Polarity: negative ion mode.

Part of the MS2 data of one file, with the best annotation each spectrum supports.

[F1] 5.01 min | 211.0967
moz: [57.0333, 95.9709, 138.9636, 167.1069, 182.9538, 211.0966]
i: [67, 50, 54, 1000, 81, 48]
Likely formula C11H16O4 ([M-H]-, ion C11H15O4-).
Structure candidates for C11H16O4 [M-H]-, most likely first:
0.17 4-Methyl-5-oxo-2-pentyl-2,5-dihydro-3-furancarboxylic acid, CCCCCC1OC(=O)C(C)=C1C(=O)O
0.05 4-pentyl-3,3a,4,6a-tetrahydrofuro[2,3-c]furan-2,6-dione, CCCCCC1OC(=O)C2OC(=O)CC12
0.78 none of these

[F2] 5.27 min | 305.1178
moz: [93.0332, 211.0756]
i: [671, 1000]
Ion formula C20H17O3-; adduct and structure open.

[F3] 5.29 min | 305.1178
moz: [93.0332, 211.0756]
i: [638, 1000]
Ion formula C20H17O3-; adduct and structure open.
